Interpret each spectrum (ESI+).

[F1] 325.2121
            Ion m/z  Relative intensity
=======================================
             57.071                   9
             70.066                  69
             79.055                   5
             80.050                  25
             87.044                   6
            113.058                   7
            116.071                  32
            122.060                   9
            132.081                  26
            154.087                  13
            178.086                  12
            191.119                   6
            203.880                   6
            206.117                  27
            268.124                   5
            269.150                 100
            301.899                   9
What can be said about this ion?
Best ion formula, uncertain: C17H29N2O4+. Confidence 0.66. Elutes at 4.4 min.
Fragment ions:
57.071 C4H9+
70.066 C4H8N+
79.055 C6H7+
80.050 C5H6N+
87.044 C4H7O2+
116.071 C5H10NO2+
122.060 C7H8NO+
132.081 C9H10N+ (C8H19NO4 lost)
154.087 C8H12NO2+ (C9H17NO2 lost)
178.086 C10H12NO2+ (C7H17NO2 lost)
191.119 C11H15N2O+ (C6H14O3 lost)
206.117 C12H16NO2+ (C5H13NO2 lost)
269.150 C13H21N2O4+ (C4H8 lost)

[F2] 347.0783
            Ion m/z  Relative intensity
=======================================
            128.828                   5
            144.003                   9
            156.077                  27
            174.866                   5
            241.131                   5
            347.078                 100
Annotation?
C13H16N4NaO4S+; most likely C13H16N4O4S as [M+Na]+. No structure assigned. Class: Benzene and substituted derivatives. Another ion of the same compound would help confirm this. Confidence 0.93. Elutes at 4.9 min.
Fragment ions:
156.077 C6H10N3O2+ (C7H6NNaO2S lost)
347.078 C13H16N4NaO4S+ (precursor)

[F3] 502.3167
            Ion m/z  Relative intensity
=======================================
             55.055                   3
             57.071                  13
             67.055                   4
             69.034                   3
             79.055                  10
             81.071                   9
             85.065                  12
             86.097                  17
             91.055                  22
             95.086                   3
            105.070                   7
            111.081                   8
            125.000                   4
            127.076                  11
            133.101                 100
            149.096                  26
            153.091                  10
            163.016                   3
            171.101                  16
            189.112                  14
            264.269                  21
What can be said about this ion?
Ion formula C29H44NO6+; adduct and structure open. Confidence 0.97. Elutes at 7.7 min.
Fragment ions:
57.071 C4H9+
79.055 C6H7+
81.071 C6H9+
85.065 C5H9O+
91.055 C7H7+
105.070 C8H9+
111.081 C7H11O+
127.076 C7H11O2+
133.101 C10H13+
149.096 C10H13O+
153.091 C9H13O2+
171.101 C9H15O3+
189.112 C9H17O4+
264.269 C18H34N+

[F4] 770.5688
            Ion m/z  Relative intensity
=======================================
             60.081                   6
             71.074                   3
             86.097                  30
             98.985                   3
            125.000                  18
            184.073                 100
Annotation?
Ion formula C43H81NO8P+; adduct and structure open. Class: Glycerophospholipids. Confidence 1.00. Elutes at 7.9 min.
Fragment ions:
60.081 C3H10N+
86.097 C5H12N+
125.000 C2H6O4P+
184.073 C5H15NO4P+

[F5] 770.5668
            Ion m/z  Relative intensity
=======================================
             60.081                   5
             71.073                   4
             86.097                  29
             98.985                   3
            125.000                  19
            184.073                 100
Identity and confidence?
Ion formula C43H81NO8P+; adduct and structure open. Class: Glycerophospholipids. Confidence 1.00. Elutes at 8.4 min.
Fragment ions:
60.081 C3H10N+
86.097 C5H12N+
125.000 C2H6O4P+
184.073 C5H15NO4P+

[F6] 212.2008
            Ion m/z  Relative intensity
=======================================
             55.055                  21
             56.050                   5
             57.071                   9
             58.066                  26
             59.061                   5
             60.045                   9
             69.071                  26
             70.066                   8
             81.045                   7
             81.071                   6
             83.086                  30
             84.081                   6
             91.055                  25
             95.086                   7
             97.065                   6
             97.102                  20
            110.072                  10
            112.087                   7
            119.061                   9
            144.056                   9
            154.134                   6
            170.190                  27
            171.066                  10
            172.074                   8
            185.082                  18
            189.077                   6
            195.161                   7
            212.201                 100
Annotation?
Ion formula C13H26NO+; adduct and structure open. Confidence 0.99. Elutes at 10.6 min.
Structure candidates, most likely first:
N-(3-hydroxyundecan-2-yl)acetamide, CCCCCCCCC(O)C(C)NC(C)=O as [M+H-H2O]+: 8%
N-undec-10-enylacetamide, C=CCCCCCCCCCNC(C)=O as [M+H]+: 3%
other: 89%
Fragment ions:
55.055 C4H7+ (C9H19NO lost)
56.050 C3H6N+ (C10H20O lost)
57.071 C4H9+ (C9H17NO lost)
58.066 C3H8N+ (C10H18O lost)
60.045 C2H6NO+ (C11H20 lost)
69.071 C5H9+ (C8H17NO lost)
70.066 C4H8N+ (C9H18O lost)
81.071 C6H9+ (C7H17NO lost)
83.086 C6H11+ (C7H15NO lost)
84.081 C5H10N+ (C8H16O lost)
91.055 C7H7+ (C6H19NO lost)
95.086 C7H11+ (C6H15NO lost)
97.065 C6H9O+ (C7H17N lost)
97.102 C7H13+ (C6H13NO lost)
170.190 C11H24N+ (C2H2O lost)
212.201 C13H26NO+ (precursor)

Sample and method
Acquired on: Q Exactive
Run details: run type: blank; method: polar C18, positive mode, Q Exactive
Title: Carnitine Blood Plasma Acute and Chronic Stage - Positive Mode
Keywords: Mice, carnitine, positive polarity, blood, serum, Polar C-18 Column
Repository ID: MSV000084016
